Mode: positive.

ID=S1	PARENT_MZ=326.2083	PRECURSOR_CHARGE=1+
70.067 ... 123 (C4H8N+)
86.097 ... 109 (C5H12N+)
87.090 ... 25
96.078 ... 22
98.060 ... 46 (C5H8NO+)
116.072 ... 261 (C5H10NO2+)
125.063 ... 26
144.053 ... 24
146.026 ... 64
151.059 ... 34
156.067 ... 24
158.016 ... 24
159.072 ... 22
160.074 ... 26
167.155 ... 43 (C10H19N2+)
172.043 ... 66
180.108 ... 25
181.113 ... 22
183.148 ... 166 (C10H19N2O+)
185.162 ... 127
190.035 ... 55
191.038 ... 22
191.162 ... 24
198.110 ... 25
209.092 ... 28
210.080 ... 23
211.136 ... 58
213.123 ... 999 (C10H17N2O3+)
214.129 ... 185
214.257 ... 31
215.139 ... 78 (C10H19N2O3+)
229.150 ... 60
274.148 ... 26
276.185 ... 31
296.155 ... 22
298.155 ... 23
//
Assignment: The ion is C16H28N3O4+. Class: Polypeptides. Possibly formed in the source. Observed at 122 s.

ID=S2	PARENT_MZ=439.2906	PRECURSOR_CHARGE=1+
70.066 ... 96 (C4H8N+)
86.095 ... 57 (C5H12N+)
99.056 ... 40
116.071 ... 39
125.077 ... 50
126.058 ... 88
140.140 ... 47
143.992 ... 43 (C4H2NO5+)
159.111 ... 47
179.151 ... 39
183.150 ... 999 (C10H19N2O+)
184.150 ... 73
195.116 ... 60 (C15H15+)
207.133 ... 41 (C8H19N2O4+)
211.144 ... 811 (C11H19N2O2+)
212.150 ... 135
213.126 ... 198
214.117 ... 43 (C9H16N3O3+)
221.151 ... 37
229.157 ... 480
230.162 ... 75
242.149 ... 36
250.098 ... 56
260.136 ... 42
282.163 ... 53
295.070 ... 40
299.102 ... 41
318.079 ... 36
324.236 ... 81
326.209 ... 506
327.209 ... 133 (C20H27N2O2+)
328.219 ... 55
340.139 ... 40
342.143 ... 43
347.692 ... 39
427.774 ... 53
//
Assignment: C22H39N4O5+; most likely C22H38N4O5 as [M+H]+. No structure assigned. Class: Polypeptides. Observed at 145 s.
Candidates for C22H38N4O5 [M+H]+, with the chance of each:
CC(C)CC(N)C(=O)N1CCCC1C(=O)N1CCCC1C(=O)NC(CC(C)C)C(=O)O: 9%
CCC(C)C(N)C(=O)N1CCCC1C(=O)N1CCCC1C(=O)NC(CC(C)C)C(=O)O (in silico): 7%
CCC(C)C(NC(=O)C1CCCN1C(=O)C1CCCN1C(=O)C(N)CC(C)C)C(=O)O (in silico): 4%
CCC(C)C(N)C(=O)N1CCCC1C(=O)N1CCCC1C(=O)NC(C(=O)O)C(C)CC (in silico): 4%
something else: 76%

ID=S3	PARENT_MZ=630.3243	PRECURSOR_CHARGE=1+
129.103 ... 33
130.055 ... 24
147.076 ... 129 (C5H11N2O3+)
181.128 ... 20
217.122 ... 40
222.125 ... 35
226.121 ... 24
227.102 ... 48
240.134 ... 84 (C11H18N3O3+)
244.130 ... 999
245.132 ... 114
246.130 ... 23
247.114 ... 21
309.191 ... 20
337.184 ... 22
369.192 ... 52
387.203 ... 54
391.201 ... 128
392.185 ... 41
484.260 ... 27
630.328 ... 54 (C30H44N7O8+ (precursor))
//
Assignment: C30H44N7O8+; most likely C30H43N7O8 as [M+H]+. No structure assigned. Class: Polypeptides. Observed at 133 s.
Candidates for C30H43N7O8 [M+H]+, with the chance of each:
NCCCCC(NC(=O)C1CCC(=O)N1)C(=O)NC(Cc1ccccc1)C(=O)N1CCCC1C(=O)NC(CCC(N)=O)C(=O)O (in silico): 23%
something else: 77%

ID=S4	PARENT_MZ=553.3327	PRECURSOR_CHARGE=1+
70.067 ... 47 (C4H8N+)
98.056 ... 29
140.110 ... 27
147.077 ... 124 (C5H11N2O3+)
169.136 ... 46
183.151 ... 187 (C10H19N2O+)
211.145 ... 397 (C11H19N2O2+)
212.107 ... 64 (C14H14NO+)
213.106 ... 45
214.080 ... 28
227.111 ... 35
229.153 ... 207 (C11H21N2O3+)
230.117 ... 111 (C14H16NO2+)
231.123 ... 40
235.118 ... 31
237.133 ... 31
239.139 ... 26
244.128 ... 999
245.122 ... 165
264.140 ... 28
267.136 ... 26
282.152 ... 28
294.183 ... 26
309.145 ... 59 (C15H21N2O5+)
310.212 ... 58
325.187 ... 120 (C15H25N4O4+)
326.183 ... 75 (C14H24N5O4+)
327.169 ... 31
343.196 ... 57
385.150 ... 28
391.707 ... 30
394.652 ... 30
440.259 ... 64
441.255 ... 29
461.187 ... 30
553.331 ... 52 (C26H45N6O7+ (precursor))
//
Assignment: C26H45N6O7+; most likely C26H44N6O7 as [M+H]+. No structure assigned. Observed at 139 s.
Candidates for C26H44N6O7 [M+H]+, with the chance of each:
CC(C)CC(N)C(=O)N1CCCC1C(=O)NC(C(=O)N1CCCC1C(=O)NC(CCC(N)=O)C(=O)O)C(C)C: 48%
CCC(C)C(N)C(=O)N1CCCC1C(=O)NC(C(=O)N1CCCC1C(=O)NC(CCC(N)=O)C(=O)O)C(C)C (in silico): 6%
something else: 46%

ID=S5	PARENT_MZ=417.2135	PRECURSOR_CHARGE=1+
70.067 ... 135 (C4H8N+)
104.064 ... 27
115.084 ... 24
116.067 ... 55
120.083 ... 189
121.084 ... 32
127.086 ... 450 (C6H11N2O+)
130.066 ... 22
133.071 ... 22
140.102 ... 25
145.049 ... 35
155.081 ... 999 (C7H11N2O2+)
156.084 ... 65
166.060 ... 23
181.874 ... 24
186.093 ... 32
189.078 ... 25
198.115 ... 45
212.117 ... 23
215.122 ... 24
217.131 ... 79 (C8H17N4O3+)
230.102 ... 28
244.166 ... 47 (C11H22N3O3+)
245.132 ... 41 (C19H17+)
249.957 ... 22
250.128 ... 27
257.133 ... 24
263.137 ... 63
266.060 ... 23
274.156 ... 24
284.140 ... 33
302.154 ... 75
330.138 ... 41
345.070 ... 23
367.115 ... 24
412.229 ... 24
//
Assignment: C21H29N4O5+; most likely C21H28N4O5 as [M+H]+. No structure assigned. Class: Polypeptides. Observed at 148 s.
Candidates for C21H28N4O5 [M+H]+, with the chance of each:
NCC(=O)N1CCCC1C(=O)NC(Cc1ccccc1)C(=O)N1CCCC1C(=O)O (in silico): 21%
something else: 79%

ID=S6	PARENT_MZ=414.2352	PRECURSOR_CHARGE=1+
70.065 ... 100 (C4H8N+)
86.096 ... 48 (C5H12N+)
116.075 ... 39
130.050 ... 111 (C5H8NO3+)
143.119 ... 61 (C7H15N2O+)
147.078 ... 333 (C5H11N2O3+)
213.126 ... 155 (C15H17O+)
214.130 ... 22
227.101 ... 176
244.131 ... 999
245.131 ... 78
//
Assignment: C18H32N5O6+; most likely C18H31N5O6 as [M+H]+. No structure assigned. Class: Polypeptides. Observed at 114 s.
Candidates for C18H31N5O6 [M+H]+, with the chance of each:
CCC(C)C(NC(=O)CN)C(=O)N1CCCC1C(=O)NC(CCC(N)=O)C(=O)O (in silico): 11%
CC(C)CC(NC(=O)CN)C(=O)N1CCCC1C(=O)NC(CCC(N)=O)C(=O)O (in silico): 5%
something else: 84%

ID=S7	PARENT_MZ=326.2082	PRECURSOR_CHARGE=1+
70.066 ... 134 (C4H8N+)
86.095 ... 83 (C5H12N+)
94.064 ... 27
98.064 ... 30
116.073 ... 145
120.046 ... 58 (C7H6NO+)
129.108 ... 33
146.031 ... 46
149.084 ... 38
157.096 ... 33
166.146 ... 34
172.056 ... 29
183.150 ... 371 (C10H19N2O+)
184.148 ... 60
185.164 ... 55 (C10H21N2O+)
190.029 ... 104
190.105 ... 35
195.101 ... 36
198.115 ... 40
199.112 ... 51 (C14H15O+)
207.106 ... 36
208.112 ... 134 (C15H14N+)
209.098 ... 68
211.138 ... 28
212.145 ... 41 (C15H18N+)
213.125 ... 999 (C10H17N2O3+)
214.123 ... 185 (C14H16NO+)
215.154 ... 31
226.117 ... 35
229.159 ... 194
276.172 ... 80 (C15H22N3O2+ loss of CH6O2)
277.174 ... 29
289.111 ... 41
309.094 ... 32
321.193 ... 39
323.158 ... 44
//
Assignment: The ion is C16H28N3O4+. Class: Polypeptides. Possibly formed in the source. Observed at 125 s.

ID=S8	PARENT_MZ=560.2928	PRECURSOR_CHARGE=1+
70.066 ... 23
86.097 ... 30
140.070 ... 34
168.065 ... 25
185.090 ... 31
187.071 ... 24
199.107 ... 30
203.103 ... 236 (C8H15N2O4+)
204.107 ... 24
211.144 ... 23
217.119 ... 999 (C9H17N2O4+)
218.121 ... 83
231.097 ... 405 (C9H15N2O5+)
232.100 ... 47
245.113 ... 33
330.204 ... 41
//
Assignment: C24H42N5O10+; most likely C24H41N5O10 as [M+H]+. No structure assigned. Class: Polypeptides. Observed at 129 s.
Candidates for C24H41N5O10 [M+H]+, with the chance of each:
CCC(C)C(NC(=O)C(CCC(=O)O)NC(=O)C(N)C(C)O)C(=O)N1CCCC1C(=O)NC(C(=O)O)C(C)O (in silico): 12%
CC(C)CC(NC(=O)C(CCC(=O)O)NC(=O)C(N)C(C)O)C(=O)N1CCCC1C(=O)NC(C(=O)O)C(C)O (in silico): 7%
something else: 81%

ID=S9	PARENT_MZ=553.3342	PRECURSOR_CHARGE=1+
70.066 ... 37
86.096 ... 39
115.091 ... 25
125.070 ... 21
167.083 ... 85 (C8H11N2O2+)
183.149 ... 172 (C10H19N2O+)
184.109 ... 57
185.153 ... 24
195.075 ... 76
211.144 ... 223 (C11H19N2O2+)
212.104 ... 477
213.106 ... 60
220.141 ... 25
229.154 ... 999 (C11H21N2O3+)
230.155 ... 117
239.139 ... 59 (C12H19N2O3+)
244.129 ... 35
264.134 ... 31
266.154 ... 25
267.131 ... 51 (C8H19N4O6+)
284.155 ... 24
292.132 ... 27
307.170 ... 45 (C10H23N6O5+)
308.156 ... 65 (C10H22N5O6+)
309.148 ... 114 (C15H21N2O5+)
310.156 ... 45
325.188 ... 274 (C15H25N4O4+)
326.179 ... 109
343.199 ... 150
377.220 ... 28
422.233 ... 27
423.223 ... 45
440.250 ... 137
441.251 ... 58
536.308 ... 25
553.332 ... 90 (C26H45N6O7+ (precursor))
//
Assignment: C26H45N6O7+; most likely C26H44N6O7 as [M+H]+. No structure assigned. Observed at 147 s.

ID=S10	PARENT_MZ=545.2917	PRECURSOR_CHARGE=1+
102.060 ... 40
116.073 ... 36
119.082 ... 222 (C4H11N2O2+)
120.088 ... 36
140.072 ... 87 (C7H10NO2+)
153.105 ... 68
166.067 ... 37
167.112 ... 42 (C4H15N4O3+)
171.111 ... 115
178.018 ... 33
181.097 ... 83 (C9H13N2O2+)
185.098 ... 65
195.082 ... 67
199.099 ... 45
202.119 ... 77 (C8H16N3O3+)
213.087 ... 58
215.140 ... 856 (C10H19N2O3+)
216.144 ... 69
229.137 ... 49
230.115 ... 999
231.117 ... 197
268.133 ... 44 (C17H18NO2+)
283.138 ... 35
285.101 ... 33
292.128 ... 44
293.124 ... 34
298.178 ... 175
303.169 ... 82
313.152 ... 73
315.048 ... 38
316.187 ... 219 (C14H26N3O5+)
317.187 ... 43 (C18H25N2O3+)
331.164 ... 153 (C13H23N4O6+)
358.157 ... 39
384.200 ... 39
385.713 ... 38
//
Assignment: C23H41N6O9+; most likely C23H40N6O9 as [M+H]+. No structure assigned. Class: Carboxylic acids and derivatives. Observed at 112 s.
Candidates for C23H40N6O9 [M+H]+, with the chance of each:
CC(C)C(NC(=O)C1CCCN1C(=O)C(NC(=O)C(CCC(N)=O)NC(=O)C(N)C(C)O)C(C)O)C(=O)O (in silico): 22%
something else: 78%

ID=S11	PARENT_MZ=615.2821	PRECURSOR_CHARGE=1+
70.069 ... 37
101.066 ... 34
129.102 ... 75 (C6H13N2O+)
150.058 ... 153 (C5H12NO2S+)
181.102 ... 39
195.113 ... 24
209.092 ... 98 (C10H13N2O3+)
212.106 ... 27
213.119 ... 39
222.122 ... 54
223.112 ... 24
229.151 ... 31
235.100 ... 21
240.132 ... 107
247.112 ... 999
248.114 ... 66
249.111 ... 71
257.127 ... 35
286.148 ... 30
309.192 ... 26
323.174 ... 41
333.163 ... 21
337.181 ... 22
339.204 ... 20
341.171 ... 28
351.169 ... 152
358.142 ... 35
369.172 ... 110
370.177 ... 47
371.193 ... 28
372.669 ... 21
376.162 ... 36
466.232 ... 47
521.270 ... 22
597.257 ... 23
615.288 ... 55
//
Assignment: C26H43N6O9S+; most likely C26H42N6O9S as [M+H]+. No structure assigned. Observed at 120 s.
Candidates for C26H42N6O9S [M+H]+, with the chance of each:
CSCCC(NC(=O)C1CCCN1C(=O)C(CCC(=O)O)NC(=O)C(CCCCN)NC(=O)C1CCC(=O)N1)C(=O)O (in silico): 22%
something else: 78%

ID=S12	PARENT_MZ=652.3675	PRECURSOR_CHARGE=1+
180.120 ... 28
181.101 ... 22
183.149 ... 50 (C10H19N2O+)
198.121 ... 33
207.100 ... 29
208.107 ... 158 (C10H14N3O2+)
209.095 ... 74 (C15H13O+)
211.146 ... 46
217.119 ... 237
218.119 ... 31
226.120 ... 57 (C10H16N3O3+)
276.170 ... 66 (C15H22N3O2+)
294.179 ... 21
296.166 ... 23
314.172 ... 999
315.172 ... 239
321.192 ... 94
322.179 ... 124
339.203 ... 179
340.199 ... 36
419.224 ... 41
427.257 ... 29
436.249 ... 37
634.355 ... 152 (C30H48N7O8+ loss of H2O)
635.360 ... 27
652.363 ... 36 (C30H50N7O9+ (precursor))
//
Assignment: C30H50N7O9+; most likely C30H49N7O9 as [M+H]+. No structure assigned. Class: Polypeptides. Observed at 127 s.
Candidates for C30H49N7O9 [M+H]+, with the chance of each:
CC(C)CC(NC(=O)C1CCCN1C(=O)C(N)CCC(N)=O)C(=O)N1CCCC1C(=O)N1CCCC1C(=O)NC(C(=O)O)C(C)O (in silico): 8%
CCC(C)C(NC(=O)C1CCCN1C(=O)C(N)CCC(N)=O)C(=O)N1CCCC1C(=O)N1CCCC1C(=O)NC(C(=O)O)C(C)O (in silico): 4%
something else: 88%

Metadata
Species: Pseudomonas aeruginosa
Instrument: microTOF LC
Sample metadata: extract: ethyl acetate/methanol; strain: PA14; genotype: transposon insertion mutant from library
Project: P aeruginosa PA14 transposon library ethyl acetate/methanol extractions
